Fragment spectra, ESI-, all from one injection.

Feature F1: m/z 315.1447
m=59.014;h=22 (C2H3O2-)
m=71.014;h=9 (C3H3O2-)
m=72.993;h=2 (C2HO3-)
m=73.029;h=5 (C3H5O2-)
m=84.022;h=1
m=109.030;h=2 (C6H5O2-)
m=123.045;h=2 (C7H7O2- (C8H16O5 lost))
m=124.017;h=3 (C6H4O3-•)
m=155.108;h=3 (C9H15O2- (C6H8O5 lost))
m=181.124;h=7 (C11H17O2- (C4H6O5 lost))
m=183.103;h=7 (C10H15O3- (C5H8O4 lost))
m=195.029;h=1
m=199.134;h=2 (C11H19O3- (C4H4O4 lost))
m=207.138;h=3
m=209.119;h=4 (C12H17O3- (C3H6O4 lost))
m=217.123;h=2 (C14H17O2- (CH6O5 lost))
m=219.103;h=3 (C13H15O3- (C2H8O4 lost))
m=235.134;h=7 (C14H19O3- (CH4O4 lost))
m=237.113;h=16 (C13H17O4- (C2H6O3 lost))
m=243.123;h=5
m=253.144;h=6 (C14H21O4- (CH2O3 lost))
m=255.051;h=2
m=255.124;h=13 (C13H19O5- (C2H4O2 lost))
m=261.113;h=1 (C15H17O4- (3 H2O lost))
m=271.118;h=2 (C13H19O6- (C2H4O lost))
m=279.124;h=5 (C15H19O5- (2 H2O lost))
m=297.134;h=11 (C15H21O6- (H2O lost))
m=315.145;h=100 (C15H23O7- (precursor))
What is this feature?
Ion formula C15H23O7-; adduct and structure open. CE 27.5.

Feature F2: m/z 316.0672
m=124.017;h=7
m=154.015;h=100 (C6H4NO4- (C6H10O5 lost))
m=316.067;h=8 (C12H14NO9- (precursor))
Which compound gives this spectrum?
C12H14NO9-; most likely C12H15NO9 as [M-H]-. No structure assigned. Class: Organooxygen compounds. CE 27.5.
Structure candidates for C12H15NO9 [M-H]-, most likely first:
- O=[N+]([O-])c1ccc(O)c(OC2OC(CO)C(O)C(O)C2O)c1 (in silico) 0.07
- O=[N+]([O-])c1ccc(OC2OC(CO)C(O)C(O)C2O)c(O)c1 (in silico) 0.06
- something else 0.87

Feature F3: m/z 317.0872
m=139.004;h=4
m=140.012;h=81 (C6H4O4-•)
m=155.035;h=100 (C7H7O4- (C6H10O5 lost))
m=156.038;h=3
m=317.086;h=7 (C13H17O9- (precursor))
Identity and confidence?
C13H17O9-; most likely C13H18O9 as [M-H]-. No structure assigned. Class: Organooxygen compounds. CE 27.5.

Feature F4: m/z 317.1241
m=72.993;h=61 (C2HO3-)
m=183.139;h=9 (C11H19O2- (C3H2O6 lost))
m=199.134;h=46 (C11H19O3- (C3H2O5 lost))
m=211.134;h=17 (C12H19O3- (C2H2O5 lost))
m=243.124;h=100 (C12H19O5- (C2H2O3 lost))
m=244.127;h=6
m=255.124;h=28 (C13H19O5- (CH2O3 lost))
m=299.113;h=6 (C14H19O7- (H2O lost))
m=317.124;h=8 (C14H21O8- (precursor))
Which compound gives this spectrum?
Tentative composition C14H21O8-. CE 27.5.

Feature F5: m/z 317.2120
m=122.037;h=27 (C7H6O2-•)
m=123.046;h=4 (C7H7O2- (C13H22O lost))
m=150.032;h=2
m=289.217;h=54 (C19H29O2- (CO lost))
m=290.221;h=5
m=317.212;h=100 (C20H29O3- (precursor))
Identity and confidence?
Ion formula C20H29O3-; adduct and structure open. CE 27.5.

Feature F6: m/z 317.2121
m=55.019;h=5 (C3H3O-)
m=57.034;h=9 (C3H5O-)
m=95.050;h=2 (C6H7O-)
m=122.037;h=2 (C7H6O2-•)
m=136.053;h=3 (C8H8O2-•)
m=137.061;h=1 (C8H9O2- (C12H20O lost))
m=149.061;h=4 (C9H9O2- (C11H20O lost))
m=163.077;h=1 (C10H11O2- (C10H18O lost))
m=205.123;h=1 (C13H17O2- (C7H12O lost))
m=219.175;h=2 (C15H23O- (C5H6O2 lost))
m=247.170;h=1 (C16H23O2- (C4H6O lost))
m=259.170;h=3 (C17H23O2- (C3H6O lost))
m=275.202;h=1 (C18H27O2- (C2H2O lost))
m=289.217;h=2 (C19H29O2- (CO lost))
m=317.212;h=100 (C20H29O3- (precursor))
What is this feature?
Ion formula C20H29O3-; adduct and structure open. CE 27.5.

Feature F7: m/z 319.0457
m=57.034;h=11 (C3H5O-)
m=83.014;h=5 (C4H3O2-)
m=107.014;h=4
m=109.029;h=5 (C6H5O2-)
m=121.030;h=3
m=123.009;h=4
m=124.016;h=5
m=125.024;h=56 (C6H5O3- (C9H6O5 lost))
m=137.025;h=11 (C7H5O3- (C8H6O5 lost))
m=139.040;h=6 (C7H7O3- (C8H4O5 lost))
m=147.009;h=5
m=151.004;h=12
m=153.020;h=8 (C7H5O4- (C8H6O4 lost))
m=165.019;h=12 (C8H5O4- (C7H6O4 lost))
m=166.027;h=4
m=167.035;h=14 (C8H7O4- (C7H4O4 lost))
m=175.004;h=26
m=178.999;h=11
m=191.035;h=15 (C10H7O4- (C5H4O4 lost))
m=193.014;h=100 (C9H5O5- (C6H6O3 lost))
m=194.017;h=3
m=215.035;h=9 (C12H7O4- (C3H4O4 lost))
m=257.045;h=9 (C14H9O5- (CH2O3 lost))
m=301.036;h=9 (C15H9O7- (H2O lost))
Which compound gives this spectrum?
Ion formula C15H11O8-; adduct and structure open. CE 27.5.

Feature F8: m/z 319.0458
m=57.034;h=10 (C3H5O-)
m=59.014;h=4
m=71.014;h=3
m=83.014;h=5 (C4H3O2-)
m=107.014;h=3
m=109.030;h=5 (C6H5O2-)
m=123.009;h=4
m=124.017;h=6
m=125.024;h=59 (C6H5O3- (C9H6O5 lost))
m=137.024;h=14 (C7H5O3- (C8H6O5 lost))
m=138.032;h=5
m=139.040;h=6 (C7H7O3- (C8H4O5 lost))
m=147.009;h=5
m=151.004;h=12
m=153.019;h=9 (C7H5O4- (C8H6O4 lost))
m=165.019;h=12 (C8H5O4- (C7H6O4 lost))
m=166.027;h=6
m=167.035;h=16 (C8H7O4- (C7H4O4 lost))
m=175.004;h=25
m=178.999;h=13
m=191.035;h=12 (C10H7O4- (C5H4O4 lost))
m=193.014;h=100 (C9H5O5- (C6H6O3 lost))
m=194.018;h=4
m=215.035;h=9 (C12H7O4- (C3H4O4 lost))
m=233.045;h=3
m=257.045;h=8 (C14H9O5- (CH2O3 lost))
m=301.035;h=12 (C15H9O7- (H2O lost))
m=319.045;h=3 (C15H11O8- (precursor))
Which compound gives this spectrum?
Ion formula C15H11O8-; adduct and structure open. CE 27.5.

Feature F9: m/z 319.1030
m=59.014;h=100 (C2H3O2-)
m=71.014;h=4
m=161.046;h=5 (C6H9O5- (C7H10O4 lost))
m=167.035;h=7 (C8H7O4- (C5H12O5 lost))
m=259.081;h=3
Which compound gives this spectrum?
Ion formula C13H19O9-; adduct and structure open. CE 27.5.

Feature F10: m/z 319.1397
m=55.019;h=4 (C3H3O-)
m=57.034;h=4 (C3H5O-)
m=59.014;h=76 (C2H3O2-)
m=71.014;h=56 (C3H3O2-)
m=73.029;h=15 (C3H5O2-)
m=83.014;h=8 (C4H3O2-)
m=85.030;h=20 (C4H5O2-)
m=89.024;h=29 (C3H5O3-)
m=95.014;h=4 (C5H3O2-)
m=96.960;h=14
m=99.009;h=4 (C4H3O3-)
m=101.024;h=43 (C4H5O3-)
m=113.024;h=23 (C5H5O3-)
m=119.035;h=12 (C4H7O4-)
m=123.009;h=4
m=124.017;h=3
m=125.025;h=3
m=139.041;h=4
m=139.077;h=5 (C8H11O2- (C6H12O6 lost))
m=159.030;h=3
m=161.046;h=9
m=166.027;h=3
m=167.035;h=26
m=180.079;h=9
m=195.103;h=5
m=239.092;h=4
m=275.150;h=7
m=319.140;h=100 (C14H23O8- (precursor))
Which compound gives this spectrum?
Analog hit: 2-methylidene-4-[(2R,3R,4S,5S,6R)-3,4,5-trihydroxy-6-(hydroxymethyl)oxan-2-yl]oxybutanoic acid | C=C(CCOC1OC(CO)C(O)C(O)C1O)C(=O)O | [M-H]- | delta +42.0470 | +C3H6. 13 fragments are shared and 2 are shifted. So [M-H]- of C14H24O8. The scaffold is a hypothesis. CE 27.5.

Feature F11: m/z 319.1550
m=61.988;h=1
m=95.014;h=1 (C5H3O2-)
m=106.042;h=1 (C7H6O-•)
m=121.030;h=1 (C7H5O2- (C11H18O3 lost))
m=122.037;h=6 (C7H6O2-•)
m=134.037;h=1 (C8H6O2-•)
m=137.025;h=1 (C7H5O3- (C11H18O2 lost))
m=149.024;h=5 (C8H5O3- (C10H18O2 lost))
m=150.032;h=8 (C8H6O3-•)
m=154.027;h=1 (C7H6O4-•)
m=162.033;h=1 (C9H6O3-•)
m=163.040;h=1 (C9H7O3- (C9H16O2 lost))
m=164.048;h=1 (C9H8O3-•)
m=167.144;h=1 (C11H19O- (C7H4O4 lost))
m=177.019;h=2 (C9H5O4- (C9H18O lost))
m=178.027;h=4 (C9H6O4-•)
m=182.023;h=1 (C8H6O5-•)
m=191.035;h=1 (C10H7O4- (C8H16O lost))
m=191.181;h=1
m=206.022;h=5 (C10H6O5-•)
m=219.175;h=4 (C15H23O- (C3O4 lost))
m=235.170;h=6 (C15H23O2- (C3O3 lost))
m=247.171;h=2 (C16H23O2- (C2O3 lost))
m=263.165;h=7 (C16H23O3- (C2O2 lost))
m=275.129;h=1 (C16H19O4- (C2H4O lost))
m=275.165;h=1 (C17H23O3- (CO2 lost))
m=291.160;h=7 (C17H23O4- (CO lost))
m=319.155;h=100 (C18H23O5- (precursor))
What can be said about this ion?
Ion formula C18H23O5-; adduct and structure open. CE 27.5.

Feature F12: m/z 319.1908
m=83.014;h=1 (C4H3O2-)
m=95.014;h=1 (C5H3O2-)
m=96.022;h=3 (C5H4O2-•)
m=111.009;h=6 (C5H3O3-)
m=122.038;h=2 (C7H6O2-•)
m=123.009;h=4
m=123.045;h=1 (C7H7O2- (C12H20O2 lost))
m=124.017;h=9 (C6H4O3-•)
m=135.045;h=1 (C8H7O2- (C11H20O2 lost))
m=137.024;h=4 (C7H5O3- (C12H22O lost))
m=138.032;h=13 (C7H6O3-•)
m=148.053;h=2 (C9H8O2-•)
m=151.040;h=3 (C8H7O3- (C11H20O lost))
m=152.012;h=11 (C7H4O4-•)
m=152.048;h=3 (C8H8O3-•)
m=165.019;h=7 (C8H5O4- (C11H22 lost))
m=165.055;h=2 (C9H9O3- (C10H18O lost))
m=166.027;h=5 (C8H6O4-•)
m=179.034;h=3 (C9H7O4- (C10H20 lost))
m=219.175;h=2 (C15H23O- (C4H4O3 lost))
m=221.082;h=1 (C12H13O4- (C7H14 lost))
m=222.089;h=1
m=247.207;h=5 (C17H27O- (C2O3 lost))
m=275.202;h=2 (C18H27O2- (CO2 lost))
m=291.197;h=9 (C18H27O3- (CO lost))
m=301.216;h=1
m=304.204;h=2
m=319.191;h=100 (C19H27O4- (precursor))
Annotation?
C19H27O4-; most likely C19H28O4 as [M-H]-. No structure assigned. CE 27.5.
Structure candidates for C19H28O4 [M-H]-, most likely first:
- CCCCC=CCCCCCCCC1=C(O)C(=O)C=C(O)C1=O (in silico) 0.15
- something else 0.85

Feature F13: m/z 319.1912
m=59.014;h=1 (C2H3O2-)
m=95.014;h=1 (C5H3O2-)
m=96.022;h=5 (C5H4O2-•)
m=111.009;h=1 (C5H3O3-)
m=123.009;h=3
m=124.017;h=8 (C6H4O3-•)
m=125.024;h=1 (C6H5O3- (C13H22O lost))
m=137.024;h=1 (C7H5O3- (C12H22O lost))
m=138.032;h=1 (C7H6O3-•)
m=152.012;h=8 (C7H4O4-•)
m=153.017;h=1
m=165.019;h=9 (C8H5O4- (C11H22 lost))
m=166.027;h=3 (C8H6O4-•)
m=179.035;h=3 (C9H7O4- (C10H20 lost))
m=184.002;h=1
m=203.956;h=1
m=207.067;h=1 (C11H11O4- (C8H16 lost))
m=221.083;h=1 (C12H13O4- (C7H14 lost))
m=222.090;h=2 (C12H14O4-•)
m=291.197;h=5 (C18H27O3- (CO lost))
m=319.191;h=100 (C19H27O4- (precursor))
What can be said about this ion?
C19H27O4-; most likely C19H28O4 as [M-H]-. No structure assigned. CE 27.5.
Structure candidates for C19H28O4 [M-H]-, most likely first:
- CCCCC=CCCCCCCCC1=C(O)C(=O)C=C(O)C1=O (in silico) 0.15
- something else 0.85

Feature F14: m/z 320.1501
m=59.014;h=4 (C2H3O2-)
m=134.098;h=40 (C9H12N- (C8H10O5 lost))
m=190.124;h=100 (C12H16NO- (C5H6O4 lost))
m=191.127;h=6
m=232.170;h=3
m=276.161;h=23 (C16H22NO3- (CO2 lost))
m=320.150;h=17 (C17H22NO5- (precursor))
What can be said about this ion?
C17H22NO5-; most likely C17H23NO5 as [M-H]-. No structure assigned. Class: Carboxylic acids and derivatives. CE 27.5.

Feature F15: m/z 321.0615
m=57.034;h=9 (C3H5O-)
m=59.014;h=17 (C2H3O2-)
m=71.014;h=9 (C3H3O2-)
m=81.034;h=12 (C5H5O-)
m=109.029;h=43 (C6H5O2-)
m=121.029;h=9 (C7H5O2-)
m=125.024;h=74 (C6H5O3- (C9H8O5 lost))
m=137.024;h=100 (C7H5O3- (C8H8O5 lost))
m=149.025;h=12 (C8H5O3- (C7H8O5 lost))
m=151.040;h=11 (C8H7O3- (C7H6O5 lost))
m=153.019;h=11 (C7H5O4- (C8H8O4 lost))
m=165.019;h=45 (C8H5O4- (C7H8O4 lost))
m=167.035;h=32 (C8H7O4- (C7H6O4 lost))
m=175.040;h=16 (C10H7O3- (C5H6O5 lost))
m=177.019;h=25 (C9H5O4- (C6H8O4 lost))
m=179.056;h=9
m=191.035;h=10 (C10H7O4- (C5H6O4 lost))
m=193.051;h=11 (C10H9O4- (C5H4O4 lost))
m=207.067;h=12 (C11H11O4- (C4H2O4 lost))
m=217.051;h=15 (C12H9O4- (C3H4O4 lost))
m=231.066;h=10 (C13H11O4- (C2H2O4 lost))
m=235.061;h=12 (C12H11O5- (C3H2O3 lost))
m=241.051;h=17 (C14H9O4- (CH4O4 lost))
m=257.046;h=10 (C14H9O5- (CH2O2 + H2O lost))
m=259.061;h=23 (C14H11O5- (CH2O3 lost))
m=275.056;h=25 (C14H11O6- (CH2O2 lost))
m=285.040;h=21 (C15H9O6- (2 H2O lost))
m=303.051;h=46 (C15H11O7- (H2O lost))
What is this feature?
Ion formula C15H13O8-; adduct and structure open. CE 27.5.

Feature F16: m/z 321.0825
m=57.034;h=4 (C3H5O-)
m=59.014;h=24 (C2H3O2-)
m=69.035;h=10 (C4H5O-)
m=71.014;h=18 (C3H3O2-)
m=72.993;h=4
m=73.029;h=19 (C3H5O2-)
m=83.014;h=4
m=85.029;h=31 (C4H5O2-)
m=87.009;h=100 (C3H3O3-)
m=89.024;h=6 (C3H5O3-)
m=95.014;h=7 (C5H3O2-)
m=96.960;h=6
m=97.029;h=34 (C5H5O2-)
m=99.009;h=8 (C4H3O3-)
m=101.024;h=6 (C4H5O3-)
m=103.040;h=10 (C4H7O3-)
m=111.009;h=5 (C5H3O3-)
m=113.024;h=11 (C5H5O3-)
m=115.004;h=12 (C4H3O4-)
m=128.072;h=18
m=129.019;h=4 (C5H5O4- (C7H12O6 lost))
m=141.019;h=7 (C6H5O4- (C6H12O6 lost))
m=157.014;h=8 (C6H5O5- (C6H12O5 lost))
m=164.896;h=20
m=175.025;h=48 (C6H7O6- (C6H10O4 lost))
m=217.035;h=19 (C8H9O7- (C4H8O3 lost))
m=303.072;h=5 (C12H15O9- (H2O lost))
m=321.082;h=12 (C12H17O10- (precursor))
What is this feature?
C12H17O10-; most likely C12H18O10 as [M-H]-. No structure assigned. CE 27.5.
Structure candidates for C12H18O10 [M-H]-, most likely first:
- Lepidimoic acid, CC1OC(O)C(OC2OC(C(=O)O)=CC(O)C2O)C(O)C1O 0.18
- CC(O)C(O)C(O)C(C=O)OC1OC(C(=O)O)=CC(O)C1O 0.06
- CC(O)C1OC(O)C(OC2OC(C(=O)O)=CC(O)C2O)C1O 0.06
- O=C1OC(C(O)CO)C(O)=C1OC1OC(CO)C(O)CC1O 0.03
- something else 0.67

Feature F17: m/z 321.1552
m=59.014;h=100 (C2H3O2-)
m=89.024;h=4 (C3H5O3-)
Which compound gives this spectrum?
C14H25O8-; most likely C14H26O8 as [M-H]-. No structure assigned. CE 27.5.

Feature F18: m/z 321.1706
m=55.019;h=8 (C3H3O-)
m=59.014;h=3 (C2H3O2-)
m=69.965;h=3
m=95.014;h=4 (C5H3O2-)
m=95.050;h=6 (C6H7O-)
m=96.022;h=9 (C5H4O2-•)
m=99.082;h=4 (C6H11O-)
m=109.030;h=2 (C6H5O2-)
m=111.009;h=3 (C5H3O3-)
m=113.097;h=2 (C7H13O-)
m=123.009;h=20
m=124.017;h=24 (C6H4O3-•)
m=135.045;h=4 (C8H7O2- (C10H18O3 lost))
m=136.053;h=3 (C8H8O2-•)
m=137.024;h=20 (C7H5O3- (C11H20O2 lost))
m=151.004;h=3
m=152.011;h=19 (C7H4O4-•)
m=162.033;h=4 (C9H6O3-•)
m=163.040;h=10 (C9H7O3- (C9H18O2 lost))
m=165.019;h=27 (C8H5O4- (C10H20O lost))
m=167.035;h=19 (C8H7O4- (C10H18O lost))
m=177.056;h=9 (C10H9O3- (C8H16O2 lost))
m=184.001;h=2
m=249.150;h=2 (C15H21O3- (C3H4O2 lost))
m=289.143;h=8
m=306.148;h=5 (C17H22O5-•)
m=319.228;h=8
m=321.171;h=100 (C18H25O5- (precursor))
Best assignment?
C18H25O5-; most likely C18H26O5 as [M-H]-. No structure assigned. CE 27.5.

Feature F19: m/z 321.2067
m=95.014;h=1 (C5H3O2-)
m=96.022;h=7 (C5H4O2-•)
m=123.009;h=2
m=124.017;h=10 (C6H4O3-•)
m=138.032;h=1
m=152.011;h=8 (C7H4O4-•)
m=153.018;h=1
m=165.019;h=1 (C8H5O4- (C11H24 lost))
m=166.027;h=3 (C8H6O4-•)
m=293.212;h=6 (C18H29O3- (CO lost))
m=321.207;h=100 (C19H29O4- (precursor))
Best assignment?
[M-H]-, C19H30O4, OC1=C(CCCCCCCCCCCCC)C(=O)C(O)=CC1=O, Rapanone [level 2] Branching and double-bond position are not determined by this spectrum. Class: Organooxygen compounds. CE 27.5.

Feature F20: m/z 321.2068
m=59.014;h=1
m=95.014;h=1 (C5H3O2-)
m=96.022;h=5 (C5H4O2-•)
m=96.960;h=1
m=111.009;h=1 (C5H3O3-)
m=123.009;h=3
m=124.017;h=11 (C6H4O3-•)
m=128.012;h=1
m=139.004;h=1
m=152.011;h=9 (C7H4O4-•)
m=165.019;h=2 (C8H5O4- (C11H24 lost))
m=166.027;h=3 (C8H6O4-•)
m=184.001;h=1
m=234.158;h=1
m=293.212;h=6 (C18H29O3- (CO lost))
m=294.215;h=1
m=321.207;h=100 (C19H29O4- (precursor))
Best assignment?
[M-H]- of Rapanone (C19H30O4); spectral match. CCCCCCCCCCCCCC1=C(O)C(=O)C=C(O)C1=O Branching and double-bond position are not determined by this spectrum. Belongs to Organooxygen compounds. CE 27.5.

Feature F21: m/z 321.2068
m=72.993;h=1 (C2HO3-)
m=84.022;h=2
m=99.009;h=4 (C4H3O3-)
m=112.017;h=1
m=125.024;h=1 (C6H5O3- (C13H24O lost))
m=221.191;h=1 (C15H25O- (C4H4O3 lost))
m=223.206;h=18 (C15H27O- (C4H2O3 lost))
m=224.210;h=1
m=251.201;h=11 (C16H27O2- (C3H2O2 lost))
m=277.218;h=1
m=279.196;h=27 (C17H27O3- (C2H2O lost))
m=280.200;h=2
m=321.207;h=100 (C19H29O4- (precursor))
Annotation?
C19H29O4-; most likely C19H30O4 as [M-H]-. No structure assigned. CE 27.5.
Structure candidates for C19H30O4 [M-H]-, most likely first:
- Rapanone, CCCCCCCCCCCCCC1=C(O)C(=O)C=C(O)C1=O 0.46
- C=C1OC(O)=C(C(=O)CCCCCCCCCCCCC)C1=O (in silico) 0.07
- something else 0.47

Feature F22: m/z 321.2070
m=95.013;h=4
m=111.009;h=10 (C5H3O3-)
m=113.024;h=5 (C5H5O3-)
m=278.190;h=4
m=306.183;h=100 (C18H26O4-•)
m=307.187;h=8
m=321.207;h=39 (C19H29O4- (precursor))
What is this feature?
C19H29O4-; most likely C19H30O4 as [M-H]-. No structure assigned. CE 27.5.
Structure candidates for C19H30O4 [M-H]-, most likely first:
- 3-dodecyl-2-hydroxy-5-methoxycyclohexa-2,5-diene-1,4-dione, CCCCCCCCCCCCC1=C(O)C(=O)C=C(OC)C1=O 0.20
- something else 0.80

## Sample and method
Study organism: Ardisia japonica
Acquired on: Q Exactive
Data set: Reference metabolome of Ardisia japonica, several tissues, redundant spectra removed
